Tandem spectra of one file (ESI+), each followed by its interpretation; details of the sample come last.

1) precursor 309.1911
strong (>30%): 117.054 [C5H9O3+] 117.091 [C6H13O2+] 309.192 [C14H29O7+ (precursor)]
medium (5-30%): 118.057 135.064 [C5H11O4+] 175.096 [C8H15O4+] 175.133 193.107 [C8H17O5+]
weak (<5%): 77.059 99.081 101.098 118.095 131.069 135.102 135.155 147.104 157.123 176.134 251.153 293.198 307.143
-> Likely formula C14H28O7 ([M+H]+, ion C14H29O7+). (p = 0.95). RT = 3.2 min

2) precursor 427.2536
strong (>30%): 103.040 [C4H7O3+] 117.092 [C6H13O2+] 133.084 175.134 207.124 [C9H19O5+] 235.116 [C10H19O6+] 253.129 [C10H21O7+] 311.168 [C13H27O8+] 413.276 427.251 [C19H39O10+ (precursor)]
medium (5-30%): 89.063 103.071 131.070 147.066 157.125 177.111 [C8H17O4+] 233.080 [C13H13O4+] 236.118 369.217 410.262 412.247 425.315
-> Likely formula C19H38O10 ([M+H]+, ion C19H39O10+). (p = 0.94). RT = 3.2 min

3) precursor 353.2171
strong (>30%): 117.090 [C6H13O2+] 353.216 [C16H33O8+ (precursor)]
medium (5-30%): 103.041 117.055 [C5H9O3+] 118.096 121.048 [C4H9O4+] 135.099 161.078 175.134 179.089 219.123 [C10H19O5+] 233.176 [C12H25O4+] 237.133 [C10H21O6+] 277.160 295.174 [C13H27O7+] 351.220
weak (<5%): 99.081 [C6H11O+] 104.043 131.073 133.087 175.095 [C8H15O4+] 176.138
-> Likely formula C16H32O8 ([M+H]+, ion C16H33O8+). (p = 0.93). RT = 3.3 min

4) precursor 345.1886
strong (>30%): 345.189 [C15H30NaO7+ (precursor)]
medium (5-30%): 273.167 [C12H26NaO5+]
weak (<5%): 271.149 274.172 275.168 343.173
-> Likely formula C15H30O7 ([M+Na]+, ion C15H30NaO7+). (p = 0.97). RT = 3.4 min.
Possible structures for C15H30O7 [M+Na]+ (probability): CC(O)COC(C)COC(C)COC(C)COCCC(=O)O: 0.22 | CC(O)COC(C)COC(C)COC(C)COC(C)C(=O)O (in silico): 0.12 | CCCCOCCOCCOCCOCCOCCC(=O)O: 0.07 | other: 0.59

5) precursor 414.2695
strong (>30%): 117.091 [C6H13O2+] 397.243 [C18H37O9+]
medium (5-30%): 103.039 [C4H7O3+] 117.053 147.064 [C6H11O4+] 165.075 [C6H13O5+] 175.132 205.107 [C9H17O5+] 223.118 [C9H19O6+] 233.177 [C15H23NO+•] 263.152 281.159 [C12H25O7+] 398.246 414.274 [C18H40NO9+ (precursor)]
weak (<5%): 124.083 131.069 133.084 175.094 176.129 177.113 233.078 339.209
-> Likely formula C18H36O9 ([M+NH4]+, ion C18H40NO9+). (p = 0.96). RT = 3.4 min

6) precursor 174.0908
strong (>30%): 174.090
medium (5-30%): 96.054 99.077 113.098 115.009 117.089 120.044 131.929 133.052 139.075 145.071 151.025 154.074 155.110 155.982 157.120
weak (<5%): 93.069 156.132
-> No annotation. RT = 3.5 min

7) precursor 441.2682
strong (>30%): 103.038 [C4H7O3+] 117.091 [C6H13O2+] 133.086 [C6H13O3+] 175.134 441.272 [C20H41O10+ (precursor)]
medium (5-30%): 89.058 103.075 [C5H11O2+] 131.071 147.068 163.096 [C7H15O4+] 176.136 177.113 [C8H17O4+] 184.101 191.091 [C8H15O5+] 209.102 [C8H17O6+] 221.137 [C10H21O5+] 233.176 [C12H25O4+] 235.120 249.128 267.145 [C11H23O7+] 325.189 383.229 [C17H35O9+]
-> Likely formula C20H40O10 ([M+H]+, ion C20H41O10+). (p = 0.95). RT = 3.5 min

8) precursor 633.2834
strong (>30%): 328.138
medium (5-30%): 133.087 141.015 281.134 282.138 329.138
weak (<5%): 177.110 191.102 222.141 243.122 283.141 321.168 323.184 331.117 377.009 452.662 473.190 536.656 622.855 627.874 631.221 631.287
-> Unknown. RT = 3.5 min

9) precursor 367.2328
strong (>30%): 117.054 [C5H9O3+] 117.090 [C6H13O2+]
medium (5-30%): 118.057 135.066 175.097 [C8H15O4+] 175.132 233.176 367.233 [C17H35O8+ (precursor)]
weak (<5%): 99.080 [C6H11O+] 115.074 131.070 135.104 176.098 193.144 233.137 [C11H21O5+] 251.149 365.131
-> Level 3: related to the [M+H]+ ion of PPG (5), CC(O)COC(C)COC(C)COC(C)COC(C)CO, with +C2H2O2 (+58.0055 Da). Ion C17H35O8+, neutral C17H34O8. The formula is firmer than the structure. RT = 3.6 min

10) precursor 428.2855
strong (>30%): 117.091 [C6H13O2+] 175.133 411.259 [C19H39O9+] 428.285 [C19H42NO9+ (precursor)]
medium (5-30%): 103.039 [C4H7O3+] 117.054 [C5H9O3+] 219.122 [C10H19O5+] 233.175 [C12H25O4+] 237.133 [C10H21O6+] 295.174 [C13H27O7+] 412.264
weak (<5%): 89.057 118.094 131.069 175.096 176.139 179.091 277.163 291.213 353.218 413.263
-> Likely formula C19H38O9 ([M+NH4]+, ion C19H42NO9+). (p = 0.94). RT = 3.7 min

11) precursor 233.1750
strong (>30%): 99.079 [C6H11O+] 157.122 [C9H17O2+]
medium (5-30%): 81.071 [C6H9+] 101.095 [C6H13O+] 115.075 [C6H11O2+] 117.090 [C6H13O2+] 135.103 158.122 175.129 179.107 233.174 [C12H25O4+ (precursor)]
weak (<5%): 97.064 99.113 116.081 157.087 159.121 169.067 169.124 192.096 193.116 199.129 217.071
-> The ion is C12H25O4+. (p = 0.99). RT = 3.7 min

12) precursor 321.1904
strong (>30%): 99.080 [C6H11O+] 157.123 [C9H17O2+]
medium (5-30%): 100.086 101.095 [C6H13O+] 103.038 [C4H7O3+] 114.097 115.076 [C6H11O2+] 123.116 [C9H15+] 129.057 131.068 158.125 165.075 [C6H13O5+] 177.117 183.103 193.045 201.155 205.105 223.122 242.075 285.133 302.153 319.132
-> The ion is C15H29O7+. This ion alone may not settle the call. (p = 0.96). RT = 3.7 min

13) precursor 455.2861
strong (>30%): 117.091 [C6H13O2+] 175.133 205.107 [C9H17O5+] 233.175 [C12H25O4+] 281.161 [C12H25O7+]
medium (5-30%): 101.059 [C5H9O2+] 103.039 [C4H7O3+] 115.075 [C6H11O2+] 117.052 118.097 119.072 131.071 135.098 165.077 [C6H13O5+] 173.115 175.092 223.131 [C13H19O3+] 234.175 339.200 [C15H31O8+] 389.253 [C20H37O7+] 409.218 453.210
-> Likely formula C21H42O10 ([M+H]+, ion C21H43O10+). (p = 0.91). RT = 3.8 min

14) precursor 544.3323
strong (>30%): 544.333 [C24H50NO12+ (precursor)]
medium (5-30%): 103.039 [C4H7O3+] 133.086 [C6H13O3+] 177.113 [C8H17O4+] 429.236 527.309 [C24H47O12+]
weak (<5%): 89.060 [C4H9O2+] 99.079 [C6H11O+] 117.092 [C6H13O2+] 131.068 143.072 143.107 [C8H15O2+] 147.066 [C6H11O4+] 175.096 [C8H15O4+] 191.095 [C11H13NO2+•] 235.119 [C10H19O6+] 323.172 411.231 430.233 469.265 [C21H41O11+] 528.308 529.366
-> The ion is C24H50NO12+. (p = 0.99). RT = 3.8 min

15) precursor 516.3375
strong (>30%): 499.310 [C23H47O11+] 516.337
medium (5-30%): 103.039 [C4H7O3+] 117.091 [C6H13O2+] 175.133 209.103 [C8H17O6+] 233.174 [C12H25O4+] 267.146 [C14H21NO4+•] 291.216 [C15H31O5+] 325.184 [C14H29O8+] 500.315 501.313
weak (<5%): 121.054 131.070 163.095 176.138 191.091 [C8H15O5+] 210.104 249.131 442.274 499.382 500.363
-> Likely formula C23H46O11 ([M+NH4]+, ion C23H50NO11+). (p = 0.95). RT = 3.9 min

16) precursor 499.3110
strong (>30%): 117.092 [C6H13O2+] 175.133 233.172 325.186 [C14H29O8+]
medium (5-30%): 103.039 [C4H7O3+] 103.082 131.068 133.085 [C6H13O3+] 135.100 147.064 [C6H11O4+] 163.094 175.096 [C8H15O4+] 176.139 191.091 [C8H15O5+] 209.104 249.137 267.154 283.142 291.213 307.177 [C14H27O7+] 365.148 383.220
-> The ion is C23H47O11+. This ion alone may not settle the call. (p = 0.95). RT = 3.9 min

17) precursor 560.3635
strong (>30%): 543.337 [C25H51O12+] 560.364 [C25H54NO12+ (precursor)]
medium (5-30%): 117.090 [C6H13O2+] 175.132 233.176 [C12H25O4+] 253.130 [C13H19NO4+•] 291.217 [C15H31O5+] 369.214 [C16H33O9+] 544.342
weak (<5%): 101.096 [C6H13O+] 103.039 [C4H7O3+] 131.071 133.088 147.100 176.134 207.120 235.117 [C10H19O6+] 311.172 351.205 370.212 545.343 558.259
-> Likely formula C25H50O12 ([M+NH4]+, ion C25H54NO12+). (p = 0.96). RT = 3.9 min

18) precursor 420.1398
strong (>30%): 327.096 [C17H15N2O5+] 403.114 [C19H19N2O8+]
medium (5-30%): 77.024 [C2H5O3+] 132.044 [C8H6NO+] 208.061 [C10H10NO4+] 223.085 [C14H11N2O+] 251.084 269.094 [C15H13N2O3+] 328.103 [C14H18NO8+] 385.105 [C19H17N2O7+] 386.106 404.119 420.139 [C19H22N3O8+ (precursor)]
weak (<5%): 131.072 133.086 197.083 209.064 270.091 301.116 329.194 401.215 418.244
-> Likely formula C19H18N2O8 ([M+NH4]+, ion C19H22N3O8+). Class: Benzene and substituted derivatives. (p = 0.98). RT = 4.0 min.
Possible structures for C19H18N2O8 [M+NH4]+ (probability): O=C(O)COC(=O)Nc1ccc(Cc2ccc(NC(=O)OCC(=O)O)cc2)cc1 (in silico): 0.12 | other: 0.88

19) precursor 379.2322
strong (>30%): 131.070
medium (5-30%): 103.074 [C5H11O2+] 115.074 [C6H11O2+] 117.093 189.112 [C9H17O4+] 247.153 [C12H23O5+]
weak (<5%): 97.066 103.042 117.053 123.115 129.053 132.075 149.078 173.117 175.133 190.111 193.142 245.127 331.142
-> The ion is C18H35O8+. This ion alone may not settle the call. (p = 0.95). RT = 4.0 min

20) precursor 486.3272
strong (>30%): 117.092 [C6H13O2+] 175.134 233.175 [C12H25O4+] 469.300 [C22H45O10+] 486.328 [C22H48NO10+ (precursor)]
medium (5-30%): 103.039 [C4H7O3+] 117.054 [C5H9O3+] 131.069 219.124 [C10H19O5+] 234.180 237.131 [C10H21O6+] 277.166 291.216 [C15H31O5+] 295.174 [C13H27O7+] 470.304 471.310
weak (<5%): 118.094 161.083 251.183 296.180 349.260 411.254
-> Likely formula C22H44O10 ([M+NH4]+, ion C22H48NO10+). (p = 0.95). RT = 4.1 min

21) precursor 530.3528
strong (>30%): 117.090 [C6H13O2+] 513.328 [C24H49O11+] 530.355 [C24H52NO11+ (precursor)]
medium (5-30%): 103.039 [C4H7O3+] 117.055 [C5H9O3+] 131.071 175.132 205.109 [C12H15NO2+•] 233.174 [C12H25O4+] 281.157 291.215 [C15H31O5+] 339.199 [C15H31O8+] 514.327
weak (<5%): 115.075 [C6H11O2+] 133.085 [C6H13O3+] 147.066 176.138 223.117 [C9H19O6+] 247.154 [C12H23O5+] 263.157 292.224 349.264
-> The ion is C24H52NO11+. This ion alone may not settle the call. (p = 0.90). RT = 4.1 min

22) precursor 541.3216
strong (>30%): 99.081 [C6H11O+] 103.038 [C4H7O3+] 117.092 131.071 157.123 [C9H17O2+] 189.116 235.119 [C10H19O6+] 385.208 [C16H33O10+]
medium (5-30%): 103.075 [C5H11O2+] 133.088 147.065 [C6H11O4+] 175.135 177.110 191.090 [C8H15O5+] 207.124 233.176 [C12H25O4+] 247.151 297.159 339.202 [C15H31O8+] 443.252 527.306 [C24H47O12+] 541.329
-> Likely formula C25H48O12 ([M+H]+, ion C25H49O12+). Class: Carboxylic acids and derivatives. (p = 0.92). RT = 4.2 min

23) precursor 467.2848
strong (>30%): 157.122 [C9H17O2+]
medium (5-30%): 99.079 101.095 [C6H13O+] 103.039 [C4H7O3+] 115.075 [C6H11O2+] 117.091 [C6H13O2+] 131.075 133.085 [C6H13O3+] 158.129 175.132 191.100 207.124 [C9H19O5+] 215.166 233.173 [C12H25O4+] 235.118 [C10H19O6+] 253.128 [C10H21O7+] 293.159 [C13H25O7+] 311.173 425.306
weak (<5%): 87.043 [C4H7O2+] 159.139 467.281 [C22H43O10+ (precursor)]
-> Likely formula C22H42O10 ([M+H]+, ion C22H43O10+). Class: Carboxylic acids and derivatives. (p = 0.94). RT = 4.3 min

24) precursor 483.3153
strong (>30%): 117.054 [C5H9O3+] 117.090 [C6H13O2+] 175.096 [C8H15O4+] 175.133
medium (5-30%): 157.121 [C9H17O2+] 233.138 [C11H21O5+] 233.175 [C12H25O4+] 291.181 [C14H27O6+] 483.316 [C23H47O10+ (precursor)]
weak (<5%): 103.039 115.075 118.058 133.084 135.064 193.108 215.166 235.122 251.184 253.128 291.216 [C15H31O5+] 311.171 467.286 [C22H43O10+]
-> Likely formula C23H46O10 ([M+H]+, ion C23H47O10+). (p = 0.98). RT = 4.4 min.
Possible structures for C23H46O10 [M+H]+ (probability): CC(O)COC(C)COC(C)COC(C)COC(C)COC(C)COC(C)COCC(=O)O (in silico): 0.06 | CC(CO)OCC(C)OCC(C)OCC(C)OCC(C)OCC(C)OCC(C)OCC(=O)O (in silico): 0.04 | other: 0.90

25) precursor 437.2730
strong (>30%): 131.070
medium (5-30%): 103.075 [C5H11O2+] 115.077 117.092 [C6H13O2+] 133.084 157.121 [C9H17O2+] 175.135 189.111 [C9H17O4+] 231.159 [C12H23O4+] 233.172 247.158 295.106
weak (<5%): 173.117 177.112 190.111 191.144 219.161 [C11H23O4+] 337.125 357.147 419.272 423.296 437.267
-> The ion is C21H41O9+. (p = 0.93). RT = 4.4 min

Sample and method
MS platform: maXis
Run details: run type: blank
Study: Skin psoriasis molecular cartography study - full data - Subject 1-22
Keywords: Skin, Psoriasis
Repository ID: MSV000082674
